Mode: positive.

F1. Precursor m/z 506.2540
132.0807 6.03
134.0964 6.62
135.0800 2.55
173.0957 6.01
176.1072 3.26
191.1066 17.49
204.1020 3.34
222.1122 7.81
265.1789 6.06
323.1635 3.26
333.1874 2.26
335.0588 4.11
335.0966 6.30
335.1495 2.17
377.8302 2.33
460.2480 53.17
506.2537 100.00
Ion C30H36NO6+, likely [M+H]+ of C30H35NO6; structure open. Observed at 6.6 min.
Annotated peaks: 506.2537 C30H36NO6+ precursor; 460.2480 C29H34NO4+ (loss of CH2O2); 335.1495 C18H23O6+ (loss of C12H13N); 323.1635 C21H23O3+ (loss of C9H13NO3); 265.1789 C16H25O3+; 222.1122 C12H16NO3+; 204.1020 C12H14NO2+; 191.1066 C12H15O2+; 176.1072 C11H14NO+; 173.0957 C12H13O+; 135.0800 C9H11O+; 134.0964 C9H12N+; 132.0807 C9H10N+
Chance of each structure for C30H35NO6 [M+H]+: CC(C)(c1ccc(OCC(O)CNC(Cc2ccccc2)C(=O)O)cc1)c1ccc(OCC2CO2)cc1 (in silico), p=0.16; something else, p=0.84

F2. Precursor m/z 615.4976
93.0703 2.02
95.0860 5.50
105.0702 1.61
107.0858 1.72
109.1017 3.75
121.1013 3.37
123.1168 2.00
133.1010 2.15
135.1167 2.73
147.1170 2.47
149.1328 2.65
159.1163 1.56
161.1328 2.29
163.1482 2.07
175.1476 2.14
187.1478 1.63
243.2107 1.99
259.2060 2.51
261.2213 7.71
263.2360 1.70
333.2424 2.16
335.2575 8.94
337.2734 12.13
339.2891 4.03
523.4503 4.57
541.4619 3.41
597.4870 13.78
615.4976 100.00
Tentative composition C39H67O5+. Observed at 7.6 min.
Annotated peaks: 615.4976 C39H67O5+ precursor; 597.4870 C39H65O4+ (loss of H2O); 541.4619 C36H61O3+ (loss of C3H6O2); 523.4503 C36H59O2+ (loss of C3H8O3); 339.2891 C21H39O3+; 337.2734 C21H37O3+; 335.2575 C21H35O3+; 333.2424 C21H33O3+; 263.2360 C18H31O+; 261.2213 C18H29O+; 259.2060 C18H27O+; 243.2107 C18H27+; 187.1478 C14H19+; 175.1476 C13H19+; 163.1482 C12H19+; 161.1328 C12H17+; 159.1163 C12H15+; 149.1328 C11H17+; 147.1170 C11H15+; 135.1167 C10H15+; 133.1010 C10H13+; 123.1168 C9H15+; 121.1013 C9H13+; 109.1017 C8H13+; 107.0858 C8H11+; 105.0702 C8H9+; 95.0860 C7H11+; 93.0703 C7H9+

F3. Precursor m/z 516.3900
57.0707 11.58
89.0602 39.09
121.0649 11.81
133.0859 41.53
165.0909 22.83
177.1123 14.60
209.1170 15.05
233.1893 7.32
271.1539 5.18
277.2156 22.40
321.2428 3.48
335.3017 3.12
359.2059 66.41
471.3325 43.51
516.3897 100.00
Ion C28H54NO7+, likely [M+NH4]+ of C28H50O7; structure open. Observed at 8.2 min.
Annotated peaks: 516.3897 C28H54NO7+ precursor; 471.3325 C26H47O7+ (loss of C2H7N); 359.2059 C18H31O7+ (loss of C10H23N); 277.2156 C18H29O2+; 271.1539 C14H23O5+; 233.1893 C16H25O+; 209.1170 C12H17O3+; 165.0909 C10H13O2+; 121.0649 C8H9O+; 57.0707 C4H9+

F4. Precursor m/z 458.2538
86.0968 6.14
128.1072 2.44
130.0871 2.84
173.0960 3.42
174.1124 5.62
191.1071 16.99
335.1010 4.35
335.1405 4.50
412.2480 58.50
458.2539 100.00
Ion C26H36NO6+, likely [M+H]+ of C26H35NO6; structure open. Observed at 6.1 min.
Annotated peaks: 458.2539 C26H36NO6+ precursor; 412.2480 C25H34NO4+ (loss of CH2O2); 191.1071 C12H15O2+; 174.1124 C8H16NO3+; 173.0960 C12H13O+; 130.0871 C6H12NO2+; 128.1072 C7H14NO+; 86.0968 C5H12N+

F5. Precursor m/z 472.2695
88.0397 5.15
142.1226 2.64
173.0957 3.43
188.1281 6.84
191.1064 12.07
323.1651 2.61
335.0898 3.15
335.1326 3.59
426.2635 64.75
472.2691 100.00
Ion C27H38NO6+, likely [M+H]+ of C27H37NO6; structure open. Observed at 6.4 min.
Annotated peaks: 472.2691 C27H38NO6+ precursor; 426.2635 C26H36NO4+ (loss of CH2O2); 323.1651 C21H23O3+ (loss of C6H15NO3); 191.1064 C12H15O2+; 188.1281 C9H18NO3+; 173.0957 C12H13O+; 142.1226 C8H16NO+; 88.0397 C3H6NO2+
Chance of each structure for C27H37NO6 [M+H]+: CC(C)CC(NCC(O)COc1ccc(C(C)(C)c2ccc(OCC3CO3)cc2)cc1)C(=O)O (in silico), p=0.10; something else, p=0.90

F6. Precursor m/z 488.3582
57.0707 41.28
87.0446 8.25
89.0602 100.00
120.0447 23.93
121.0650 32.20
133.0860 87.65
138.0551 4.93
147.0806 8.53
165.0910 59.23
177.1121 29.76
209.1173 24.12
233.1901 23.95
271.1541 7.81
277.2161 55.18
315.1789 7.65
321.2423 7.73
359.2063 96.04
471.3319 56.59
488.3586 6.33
Ion formula C26H50NO7+; adduct and structure open. Observed at 8.2 min.
Annotated peaks: 488.3586 C26H50NO7+ precursor; 471.3319 C26H47O7+ (loss of NH3); 359.2063 C18H31O7+ (loss of C8H19N); 315.1789 C16H27O6+ (loss of C10H23NO); 271.1541 C14H23O5+; 233.1901 C16H25O+; 209.1173 C12H17O3+; 165.0910 C10H13O2+; 147.0806 C10H11O+; 121.0650 C8H9O+; 87.0446 C4H7O2+; 57.0707 C4H9+

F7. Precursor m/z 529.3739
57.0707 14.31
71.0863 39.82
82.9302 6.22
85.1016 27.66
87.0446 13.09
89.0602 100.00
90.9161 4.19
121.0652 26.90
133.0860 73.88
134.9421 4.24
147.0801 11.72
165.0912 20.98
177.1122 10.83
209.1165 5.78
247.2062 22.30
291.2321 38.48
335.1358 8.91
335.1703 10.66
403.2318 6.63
Ion C29H53O8+, likely [M+H]+ of C29H52O8; structure open. Observed at 7.3 min.
Annotated peaks: 403.2318 C20H35O8+ (loss of C9H18); 335.1703 C15H27O8+ (loss of C14H26); 291.2321 C19H31O2+; 247.2062 C17H27O+; 209.1165 C12H17O3+; 165.0912 C10H13O2+; 147.0801 C10H11O+; 121.0652 C8H9O+; 87.0446 C4H7O2+; 85.1016 C6H13+; 71.0863 C5H11+; 57.0707 C4H9+
Chance of each structure for C29H52O8 [M+H]+: CCCCCCCCCc1ccc(OCCOCCOCCOCCOCCOCCOCCO)cc1, p=0.43; CCCCCCC(C)(C)c1ccc(OCCOCCOCCOCCOCCOCCOCCO)cc1, p=0.05; CCCCCCCCCc1ccccc1OCCOCCOCCOCCOCCOCCOCCO, p=0.03; something else, p=0.49

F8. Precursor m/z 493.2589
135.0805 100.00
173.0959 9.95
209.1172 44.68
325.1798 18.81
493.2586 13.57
Ion C30H37O6+, likely [M+H]+ of C30H36O6; structure open. Observed at 7.5 min.
Annotated peaks: 493.2586 C30H37O6+ precursor; 325.1798 C21H25O3+ (loss of C9H12O3); 209.1172 C12H17O3+; 173.0959 C12H13O+; 135.0805 C9H11O+
Chance of each structure for C30H36O6 [M+H]+: C=C(C)c1ccc(OCC(O)COc2ccc(C(C)(C)c3ccc(OCC(O)CO)cc3)cc2)cc1 (in silico), p=0.18; something else, p=0.82

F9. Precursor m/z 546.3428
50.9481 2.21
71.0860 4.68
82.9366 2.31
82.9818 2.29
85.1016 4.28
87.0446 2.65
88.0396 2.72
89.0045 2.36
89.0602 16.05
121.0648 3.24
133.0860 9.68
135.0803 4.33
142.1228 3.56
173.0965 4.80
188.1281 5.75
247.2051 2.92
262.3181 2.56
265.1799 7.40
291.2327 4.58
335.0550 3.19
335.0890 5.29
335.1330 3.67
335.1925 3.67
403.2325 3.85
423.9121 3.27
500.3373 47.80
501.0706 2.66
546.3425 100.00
C31H48NO7+ fits the precursor and fragments; [M+H]+ of C31H47NO7. Structure not assigned. Observed at 6.9 min.
Annotated peaks: 546.3425 C31H48NO7+ precursor; 500.3373 C30H46NO5+ (loss of CH2O2); 291.2327 C19H31O2+; 265.1799 C16H25O3+; 247.2051 C17H27O+; 188.1281 C9H18NO3+; 173.0965 C12H13O+; 142.1228 C8H16NO+; 135.0803 C9H11O+; 121.0648 C8H9O+; 88.0396 C3H6NO2+; 87.0446 C4H7O2+; 85.1016 C6H13+; 71.0860 C5H11+

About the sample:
Organism: Silybum marianum
Mass spectrometer: Orbitrap Fusion
Material: stem
Setting: botanical garden, adult live plants
Dataset: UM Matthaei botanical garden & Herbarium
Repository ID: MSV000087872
